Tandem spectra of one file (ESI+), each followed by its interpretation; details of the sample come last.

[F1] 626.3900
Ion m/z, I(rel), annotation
397.3105, 100, C27H41O2+
126.0550, 94, 
204.0867, 91, C8H14NO5+
81.0701, 43, C6H9+
205.0902, 40, 
415.3219, 31, C27H43O3+
95.0856, 29, C7H11+
84.0445, 29, 
293.0589, 29, 
159.1172, 28, C12H15+
138.0549, 27, 
398.3142, 27, 
107.0856, 26, C8H11+
109.1013, 26, C8H13+
Composition C33H56NO10+; not identified further. Retention 204 s.

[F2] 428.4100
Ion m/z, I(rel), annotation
62.0605, 100, C2H8NO+
428.4111, 41, precursor
165.0913, 18, 
95.0857, 16, C7H11+
81.0700, 12, C6H9+
411.3623, 11, 
97.1011, 10, C7H13+
123.1169, 9, C9H15+
109.1010, 9, C8H13+
393.3493, 6, 
83.0858, 6, C6H11+
69.0704, 5, C5H9+
410.3997, 5, C26H52NO2+
71.0493, 5, C4H7O+
C26H54NO3+; most likely C26H53NO3 as [M+H]+. No structure assigned. Retention 359 s.

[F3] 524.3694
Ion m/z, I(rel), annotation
184.0734, 100, C5H15NO4P+
104.1070, 91, C5H14NO+
86.0966, 19, C5H12N+
524.3712, 11, precursor
124.9999, 6, C2H6O4P+
89.0598, 6, 
60.0812, 6, C3H10N+
185.0770, 5, 
133.0859, 4, 
506.3615, 4, 
105.1104, 4, 
111.1170, 2, 
57.0704, 2, 
[M+H]+ of LPC 18:0, C26H54NO7P (rule-based lipid annotation). Retention 271 s.

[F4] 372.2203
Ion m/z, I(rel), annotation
312.1985, 100, C17H30NO2S+
372.2205, 94, precursor
132.0114, 91, C4H6NO2S+
326.2145, 65, C18H32NO2S+
122.0270, 64, C3H8NO2S+
191.1794, 48, C14H23+
93.0699, 45, C7H9+
95.0855, 42, C7H11+
81.0700, 41, C6H9+
121.1012, 37, 
107.0855, 32, C8H11+
109.1012, 30, C8H13+
79.0544, 29, C6H7+
67.0546, 25, C5H7+
C19H34NO4S+; most likely C19H33NO4S as [M+H]+. No structure assigned. Retention 206 s.

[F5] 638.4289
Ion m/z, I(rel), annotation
204.0868, 100, C8H14NO5+
126.0550, 96, C6H8NO2+
138.0550, 27, C7H8NO2+
84.0446, 25, C4H6NO+
84.0810, 17, C5H10N+
168.0657, 11, C8H10NO3+
186.0762, 11, C8H12NO4+
205.0904, 9, 
95.0856, 7, C7H11+
144.0656, 6, C6H10NO3+
127.0587, 6, 
81.0701, 5, C6H9+
109.1013, 4, C8H13+
174.0586, 3, 
Composition C35H60NO9+; not identified further. Retention 214 s.

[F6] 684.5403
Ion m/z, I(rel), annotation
250.2530, 100, C17H32N+
264.2681, 19, C18H34N+
504.4792, 14, C33H62NO2+
251.2570, 14, 
238.2534, 14, C16H32N+
95.0856, 9, C7H11+
505.4798, 6, 
522.4885, 5, C33H64NO3+
81.0701, 5, C6H9+
268.2639, 5, C17H34NO+
121.1014, 5, 
67.0546, 5, C5H7+
69.0702, 5, C5H9+
93.0700, 4, C7H9+
C39H74NO8+; most likely C39H73NO8 as [M+H]+. No structure assigned. Likely class: Sphingolipids. Retention 353 s.

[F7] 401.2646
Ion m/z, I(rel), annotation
134.0448, 100, C4H8NO4+
268.2269, 48, C16H30NO2+
211.2057, 42, C14H27O+
240.2322, 36, C15H30NO+
88.0394, 23, C3H6NO2+
109.1013, 22, C8H13+
95.0856, 22, C7H11+
191.0663, 17, C6H11N2O5+
116.0343, 16, C4H6NO3+
81.0701, 15, C6H9+
57.0704, 14, C4H9+
71.0859, 13, C5H11+
127.1117, 12, C8H15O+
97.1013, 11, C7H13+
C20H37N2O6+; most likely C20H36N2O6 as [M+H]+. No structure assigned. Likely class: Carboxylic acids and derivatives. Retention 237 s.
Possible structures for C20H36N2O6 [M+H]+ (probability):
CCCCCCCCCCCCCC(=O)NCC(=O)NC(CC(=O)O)C(=O)O (in silico) 12%
CCCCCCCCCCCCCC(=O)NC(CC(=O)O)C(=O)NCC(=O)O (in silico) 3%
not listed 85%

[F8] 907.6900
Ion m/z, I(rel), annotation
264.2682, 100, C18H34N+
265.2720, 15, 
520.5087, 15, C34H66NO2+
252.2683, 8, C17H34N+
282.2798, 6, C18H36NO+
521.5079, 3, 
C48H95N2O13+; most likely C48H91NO13 as [M+NH4]+. No structure assigned. Likely class: Sphingolipids. Retention 360 s.

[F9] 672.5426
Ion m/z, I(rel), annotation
264.2681, 100, C18H34N+
236.2369, 52, C16H30N+
87.0443, 43, C4H7O2+
95.0857, 24, C7H11+
109.0647, 23, C7H9O+
81.0700, 23, C6H9+
59.0497, 20, C3H7O+
265.2732, 16, 
71.0859, 12, C5H11+
95.0491, 12, C6H7O+
109.1010, 12, C8H13+
89.0597, 11, 
99.0445, 10, C5H7O2+
107.0857, 9, C8H11+
[M+H]+ of HexCer 32:1;O2, C38H73NO8 (rule-based lipid annotation). Retention 351 s.

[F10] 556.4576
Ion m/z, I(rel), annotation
191.1065, 100, C12H15O2+
209.1180, 98, C12H17O3+
81.0701, 97, C6H9+
95.0856, 94, C7H11+
87.0441, 77, C4H7O2+
493.3923, 51, 
99.0442, 51, C5H7O2+
219.1380, 50, C14H19O2+
167.1068, 48, C10H15O2+
125.0598, 47, C7H9O2+
101.0599, 46, C5H9O2+
111.0805, 45, C7H11O+
121.0647, 44, C8H9O+
71.0859, 40, C5H11+
Ion formula probably C32H62NO6+. Retention 346 s.

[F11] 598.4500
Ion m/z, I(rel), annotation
89.0598, 100, C4H9O2+
133.0861, 60, C6H13O3+
73.0288, 42, 
57.0704, 37, C4H9+
71.0859, 33, C5H11+
85.1014, 25, C6H13+
177.1125, 18, C8H17O4+
87.0442, 15, C4H7O2+
117.0910, 11, C6H13O2+
59.0497, 10, 
371.2285, 9, 
73.0651, 9, C4H9O+
69.0702, 9, C5H9+
97.1012, 8, C7H13+
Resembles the [M+NH4]+ spectrum of Polidocanol (CCCCCCCCCCCCOCCOCCOCCOCCOCCOCCOCCOCCOCCO, m/z 600.4681); the precursor differs by -H2. That gives C30H60O10 ([M+NH4]+). The link is tentative. Retention 305 s.

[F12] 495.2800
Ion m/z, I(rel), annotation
351.1629, 100, C19H27O4S+
253.1951, 83, C19H25+
133.1012, 50, C10H13+
157.1013, 42, C12H13+
109.1013, 38, C8H13+
159.1170, 29, C12H15+
145.1013, 28, C11H13+
95.0856, 27, C7H11+
81.0701, 27, C6H9+
121.1013, 26, 
147.1169, 22, C11H15+
397.3105, 20, 
352.1661, 20, 
351.3047, 19, 
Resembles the [M+H]+ spectrum of diosgenin (CC1CCC2(OC1)OC1CC3C4CC=C5CC(O)CCC5(C)C4CCC3(C)C1C2C, m/z 415.3207); the precursor differs by +O3S. That gives C27H42O6S ([M+H]+). The link is tentative. Retention 213 s.

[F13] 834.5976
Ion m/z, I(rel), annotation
264.2685, 100, C18H34N+
236.2374, 54, C16H30N+
492.4775, 24, C32H62NO2+
265.2724, 18, 
252.2684, 10, C17H34N+
493.4808, 9, 
474.4659, 9, C32H60NO+
282.2781, 7, C18H36NO+
254.2467, 6, C16H32NO+
237.2406, 4, 
283.2825, 3, 
224.2377, 3, 
81.0702, 3, 
82.0652, 3, 
C44H84NO13+; most likely C44H83NO13 as [M+H]+. No structure assigned. Retention 339 s.

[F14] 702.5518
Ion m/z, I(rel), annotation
250.2530, 100, C17H32N+
504.4780, 20, C33H62NO2+
264.2683, 20, C18H34N+
238.2531, 16, C16H32N+
251.2563, 15, 
522.4883, 8, C33H64NO3+
505.4808, 7, 
268.2636, 6, C17H34NO+
252.2684, 5, C17H34N+
272.2585, 4, C16H34NO2+
81.0700, 4, C6H9+
492.4782, 4, C32H62NO2+
95.0856, 4, C7H11+
82.0653, 3, 
[M+H]+ of HexCer 33:1;O3, C39H75NO9. Retention 354 s.

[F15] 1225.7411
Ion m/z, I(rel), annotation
262.2528, 100, C18H32N+
204.0869, 37, C8H14NO5+
126.0550, 29, C6H8NO2+
87.0442, 18, C4H7O2+
518.4927, 17, C34H64NO2+
263.2560, 14, 
186.0764, 11, C8H12NO4+
280.2632, 11, C18H34NO+
250.2528, 11, C17H32N+
144.0655, 9, C6H10NO3+
138.0552, 9, C7H8NO2+
59.0497, 8, C3H7O+
519.4982, 6, 
60.0449, 6, C2H6NO+
Composition C60H109N2O23+; not identified further. Retention 325 s.

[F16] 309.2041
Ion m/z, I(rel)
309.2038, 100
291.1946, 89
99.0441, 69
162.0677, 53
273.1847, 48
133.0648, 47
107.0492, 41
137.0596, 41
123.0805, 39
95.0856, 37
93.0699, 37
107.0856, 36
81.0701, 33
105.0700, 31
Unknown. Retention 198 s.

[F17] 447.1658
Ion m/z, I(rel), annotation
149.0598, 100, C9H9O2+
149.0235, 41, C8H5O3+
245.1384, 33, C12H21O5+
227.1279, 33, C12H19O4+
243.1590, 24, 
413.2545, 22, 
125.0961, 22, C8H13O+
189.1122, 19, C9H17O4+
123.1168, 19, C9H15+
89.0598, 18, C4H9O2+
105.0336, 17, C7H5O+
187.1330, 14, C10H19O3+
193.0860, 14, C11H13O3+
97.1012, 13, C7H13+
Composition C23H27O9+; not identified further. This ion alone may not settle the call. Retention 198 s.

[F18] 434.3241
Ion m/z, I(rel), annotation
76.0396, 100, C2H6NO2+
416.3162, 65, C26H42NO3+
227.1279, 44, 
323.2730, 41, C24H35+
399.2381, 39, 
109.1012, 37, C8H13+
229.1436, 30, 
341.2843, 29, C24H37O+
125.0962, 28, 
81.0701, 26, C6H9+
245.1381, 25, 
95.0856, 23, C7H11+
85.0650, 23, C5H9O+
107.0856, 22, C8H11+
C26H43NO4, [M+H]+: Glycolithocholic acid or an isomer (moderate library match). CC(CCC(=O)NCC(=O)O)C1CCC2C3CCC4CC(O)CCC4(C)C3CCC12C. Retention 194 s.

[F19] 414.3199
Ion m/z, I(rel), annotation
271.1538, 100, C14H23O5+
121.0648, 69, C8H9O+
89.0598, 66, 
165.0911, 48, C10H13O2+
71.0859, 42, C5H11+
133.0859, 33, 
85.1013, 25, C6H13+
57.0704, 22, C4H9+
85.0286, 17, C4H5O2+
397.2964, 15, C23H41O5+
272.1572, 14, 
209.1169, 13, C12H17O3+
95.0855, 13, C7H11+
93.0700, 11, C7H9+
Composition C23H44NO5+; not identified further. Retention 274 s.

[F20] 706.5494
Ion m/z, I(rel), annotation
60.0449, 100, C2H6NO+
282.2788, 90, C18H36NO+
526.4830, 88, C32H64NO4+
264.2685, 40, C18H34N+
527.4866, 33, 
300.2894, 30, C18H38NO2+
544.4960, 23, C32H66NO5+
89.0598, 20, 
283.2826, 14, 
254.2474, 14, C16H32NO+
508.4730, 13, C32H62NO3+
57.0703, 13, C4H9+
121.1011, 12, 
133.0857, 12, 
C38H76NO10+; most likely C38H75NO10 as [M+H]+. No structure assigned. Retention 332 s.

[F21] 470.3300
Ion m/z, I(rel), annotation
85.0286, 100, C4H5O2+
470.3267, 27, precursor
81.0701, 14, C6H9+
95.0856, 14, C7H11+
67.0546, 13, C5H7+
93.0700, 11, C7H9+
79.0545, 10, C6H7+
91.0543, 9, C7H7+
107.0855, 8, C8H11+
131.0856, 7, C10H11+
109.1012, 7, C8H13+
121.1012, 7, 
105.0699, 7, C8H9+
119.0855, 7, C9H11+
Composition C29H44NO4+; not identified further. Retention 247 s.

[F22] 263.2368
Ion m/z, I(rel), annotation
263.2367, 100, precursor
81.0701, 84, C6H9+
95.0855, 77, C7H11+
245.2263, 66, C18H29+
109.1012, 56, C8H13+
93.0700, 47, C7H9+
133.1013, 45, C10H13+
67.0545, 42, C5H7+
119.0856, 40, C9H11+
147.1167, 36, C11H15+
121.1014, 35, 
149.1326, 32, C11H17+
123.1171, 30, C9H15+
105.0700, 28, C8H9+
Level 2: 2,4,6-Tri-tert-butylphenol | C18H30O | [M+H]+ | c1(C(C)(C)C)cc(C(C)(C)C)c(O)c(C(C)(C)C)c1 No standard was run, so an isomer is possible. Compound class: Benzenoids / Benzene and substituted derivatives. Retention 237 s.

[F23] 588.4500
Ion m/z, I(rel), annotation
89.0598, 100, 
133.0859, 62, 
121.0648, 33, C8H9O+
57.0704, 33, C4H9+
71.0859, 26, C5H11+
165.0911, 21, C10H13O2+
85.1013, 18, C6H13+
333.2784, 16, 
177.1122, 15, 
289.2518, 13, C20H33O+
403.2329, 11, C20H35O8+
87.0442, 11, C4H7O2+
209.1169, 10, C12H17O3+
447.3477, 8, 
Composition C32H62NO8+; not identified further. Retention 300 s.

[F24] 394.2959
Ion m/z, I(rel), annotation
85.0286, 100, C4H5O2+
394.2976, 35, precursor
335.2213, 29, C20H31O4+
233.0786, 16, 
95.0856, 11, C7H11+
81.0701, 10, C6H9+
107.0855, 10, C8H11+
93.0699, 10, C7H9+
121.1012, 9, 
69.0702, 8, C5H9+
109.1013, 8, C8H13+
135.1170, 8, C10H15+
336.2255, 8, 
67.0546, 8, C5H7+
[M+H]+ of CAR 16:3, C23H39NO4 (rule-based lipid annotation). Retention 237 s.

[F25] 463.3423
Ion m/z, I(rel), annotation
221.1172, 100, C13H17O3+
167.0704, 98, C9H11O3+
205.0859, 57, C12H13O3+
249.1125, 56, C14H17O4+
81.0701, 51, C6H9+
95.0857, 49, C7H11+
69.0703, 43, C5H9+
71.0859, 39, C5H11+
109.1014, 37, C8H13+
203.1069, 33, C13H15O2+
197.0205, 32, 
463.3387, 27, precursor
57.0705, 26, C4H9+
83.0857, 25, C6H11+
Ion formula probably C28H47O5+. Retention 306 s.

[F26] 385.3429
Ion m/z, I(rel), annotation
84.0809, 100, C5H10N+
385.3427, 17, precursor
130.0863, 12, C6H12NO2+
322.3102, 7, C21H40NO+
147.1127, 6, C6H15N2O2+
85.0842, 5, 
129.1022, 3, 
C22H45N2O3+; most likely C22H44N2O3 as [M+H]+. No structure assigned. Likely class: Carboxylic acids and derivatives. Retention 238 s.
Possible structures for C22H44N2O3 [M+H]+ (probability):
2-amino-6-(hexadecanoylamino)hexanoic acid, CCCCCCCCCCCCCCCC(=O)NCCCCC(N)C(=O)O 18%
Lys-C16:0, CCCCCCCCCCCCCCCC(=O)NC(CCCCN)C(=O)O 12%
not listed 70%

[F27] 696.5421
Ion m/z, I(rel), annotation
262.2528, 100, C18H32N+
263.2564, 17, 
250.2529, 16, C17H32N+
516.4766, 9, C34H62NO2+
81.0701, 6, C6H9+
95.0857, 6, C7H11+
280.2627, 5, C18H34NO+
517.4793, 5, C38H61+
67.0545, 4, C5H7+
107.0857, 4, 
60.0450, 4, 
93.0701, 4, 
109.1014, 3, 
82.0653, 3, 
C40H74NO8+; most likely C40H73NO8 as [M+H]+. No structure assigned. Likely class: Sphingolipids. Retention 345 s.

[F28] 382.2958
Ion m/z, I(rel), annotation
85.0286, 100, C4H5O2+
382.2953, 90, precursor
69.0703, 68, C5H9+
109.1013, 37, C8H13+
60.0813, 26, C3H10N+
123.1168, 23, C9H15+
81.0701, 19, C6H9+
95.0856, 17, C7H11+
147.1169, 13, C11H15+
83.0857, 13, C6H11+
107.0856, 11, C8H11+
99.0805, 11, C6H11O+
149.0599, 10, C9H9O2+
161.1327, 10, C12H17+
Composition C22H40NO4+; not identified further. Retention 213 s.

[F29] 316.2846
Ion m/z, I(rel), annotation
60.0449, 100, C2H6NO+
280.2631, 27, C18H34NO+
67.0546, 16, C5H7+
81.0701, 13, C6H9+
95.0855, 13, C7H11+
109.1012, 9, C8H13+
57.0704, 7, C4H9+
71.0859, 7, C5H11+
281.2664, 7, 
83.0857, 7, C6H11+
250.2529, 6, C17H32N+
69.0702, 6, C5H9+
93.0699, 6, C7H9+
97.1013, 5, C7H13+
C18H38NO3+; most likely C18H37NO3 as [M+H]+. No structure assigned. Retention 204 s.

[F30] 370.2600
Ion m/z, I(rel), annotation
93.0700, 100, C7H9+
95.0856, 91, C7H11+
81.0701, 90, C6H9+
79.0544, 75, C6H7+
107.0856, 74, C8H11+
67.0546, 72, C5H7+
137.0597, 63, C8H9O2+
105.0699, 61, C8H9+
121.1012, 60, 
119.0855, 53, C9H11+
131.0856, 49, C10H11+
109.1012, 49, C8H13+
91.0542, 49, C7H7+
69.0702, 48, C5H9+
C20H36NO5+; most likely C20H32O5 as [M+NH4]+. No structure assigned. Retention 210 s.
Possible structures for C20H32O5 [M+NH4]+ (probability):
PGI2, CCCCCC(O)C=CC1C(O)CC2OC(=CCCCC(=O)O)CC21 11%
Thromboxane A2, CCCCCC(O)C=CC1OC2CC(O2)C1CC=CCCCC(=O)O 7%
not listed 82%

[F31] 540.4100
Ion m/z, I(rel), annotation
103.0390, 100, C4H7O3+
89.0598, 69, C4H9O2+
71.0859, 56, C5H11+
57.0704, 56, C4H9+
340.3212, 55, 
133.0859, 46, C6H13O3+
85.1013, 39, C6H13+
123.1168, 30, C9H15+
283.2627, 28, C18H35O2+
87.0442, 23, C4H7O2+
102.0914, 21, 
103.0754, 20, C5H11O2+
59.0496, 16, C3H7O+
81.0701, 14, C6H9+
Composition C27H58NO9+; not identified further. Likely class: Carboxylic acids and derivatives. Retention 278 s.

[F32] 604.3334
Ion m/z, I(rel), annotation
227.1268, 100, C12H19O4+
125.0962, 54, C8H13O+
123.0806, 48, C8H11O+
189.1121, 41, C9H17O4+
213.1116, 39, C11H17O4+
81.0701, 38, C6H9+
95.0856, 36, C7H11+
97.1014, 35, C7H13+
399.2009, 33, C20H31O8+
83.0857, 29, C6H11+
109.1012, 28, C8H13+
107.0855, 27, C8H11+
126.0220, 27, 
84.0810, 27, 
Composition C29H50NO12+; not identified further. Retention 209 s.

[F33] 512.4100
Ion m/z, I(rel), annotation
89.0598, 100, 
133.0859, 51, 
57.0704, 27, C4H9+
71.0859, 26, C5H11+
85.1013, 18, C6H13+
177.1122, 14, 
104.1070, 7, C5H14NO+
495.3895, 6, 
73.0651, 6, C4H9O+
257.2473, 5, C16H33O2+
327.2010, 5, 
117.0910, 5, C6H13O2+
90.0631, 4, 
97.1012, 4, C7H13+
The ion is best explained as C33H54NO3+. Retention 279 s.

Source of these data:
Source: Homo sapiens
MS platform: Q Exactive
Sample metadata: extract: ethanol-water (9:1); material: feces; method: C18 reverse phase, positive ESI, Q Exactive
Repository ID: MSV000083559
